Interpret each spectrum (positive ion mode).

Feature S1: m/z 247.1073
247.106 : 19 "precursor"
231.078 : 3
230.081 : 20 "C13H12NO3+"
229.095 : 12 "C13H13N2O2+"
212.069 : 6 "C13H10NO2+"
202.088 : 7 "C12H12NO2+"
201.105 : 4
188.073 : 9
184.073 : 5 "C12H10NO+"
174.090 : 24 "C11H12NO+"
171.064 : 4
170.060 : 12 "C11H8NO+"
160.078 : 4
157.083 : 11
156.079 : 100 "C11H10N+"
154.066 : 5 "C11H8N+"
144.079 : 11 "C10H10N+"
132.080 : 7 "C9H10N+"
131.065 : 4
130.064 : 10 "C9H8N+"
129.069 : 23 "C10H9+"
128.061 : 12
120.081 : 14 "C8H10N+"
102.052 : 3
Call: C13H15N2O3+; most likely C13H14N2O3 as [M+H]+. No structure assigned. tR 1.4 min.
Structure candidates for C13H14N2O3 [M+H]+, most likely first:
O=C(O)C1Cc2c([nH]c3ccccc23)C(CO)N1: 43%
2-amino-5-(1H-indol-3-yl)-4-oxopentanoic acid, NC(CC(=O)Cc1c[nH]c2ccccc12)C(=O)O: 4%
not listed: 53%

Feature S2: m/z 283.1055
283.107 : 100 "precursor"
281.184 : 23
281.152 : 18
281.083 : 12
258.140 : 10
243.110 : 10
231.172 : 21
227.090 : 12
221.141 : 10
219.110 : 12
194.092 : 12 "C12H13NNa+"
183.139 : 11
160.092 : 11
156.077 : 17 "C9H11NNa+"
153.112 : 11
138.083 : 12
130.064 : 14
126.044 : 11
120.080 : 14 "C8H10N+"
120.068 : 14
119.062 : 11
116.066 : 21
114.092 : 12 "C6H12NO+"
110.070 : 72
109.078 : 13
86.097 : 25 "C5H12N+"
85.089 : 13
84.079 : 17 "C5H10N+"
Call: cyclo(tyrosyl-prolyl), O=C1NC(Cc2ccc(O)cc2)C(=O)N2CCCC12 or a close isomer (C14H16N2O3, [M+Na]+). Another ion of the same compound would help confirm this. tR 1.4 min.

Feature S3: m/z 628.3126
628.312 : 100 "precursor"
385.153 : 1
316.207 : 1
315.202 : 2 "C14H27N4O4+"
314.118 : 5
286.122 : 1
280.101 : 1
270.145 : 1
261.123 : 1
245.166 : 3
244.166 : 19
227.154 : 1 "C15H19N2+"
226.153 : 3
219.148 : 1 "C13H19N2O+"
183.078 : 1
169.103 : 1
155.076 : 1
147.112 : 8 "C6H15N2O2+"
141.101 : 1 "C7H13N2O+"
136.075 : 2 "C8H10NO+"
130.085 : 3
130.052 : 1
129.102 : 5 "C6H13N2O+"
115.086 : 1 "C5H11N2O+"
106.047 : 1
105.055 : 1
104.052 : 12 "C4H10NS+"
84.080 : 2 "C5H10N+"
Call: C27H46N7O8S+; most likely C27H45N7O8S as [M+H]+. No structure assigned. Class: Polypeptides. tR 1.4 min.
Structure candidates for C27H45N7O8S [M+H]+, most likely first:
CSCCC(NC(=O)C(C)NC(=O)C1CCC(=O)N1)C(=O)NC(C)C(=O)N1CCCC1C(=O)NC(CCCCN)C(=O)O (in silico): 20%
not listed: 80%

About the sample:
Organism or sample type: Escherichia coli
MS platform: maXis 4G
Material: culture supernatant
Medium: tryptic soy broth
Extract: solid-phase extraction, methanol eluate
Project: AMG Bloom Attack
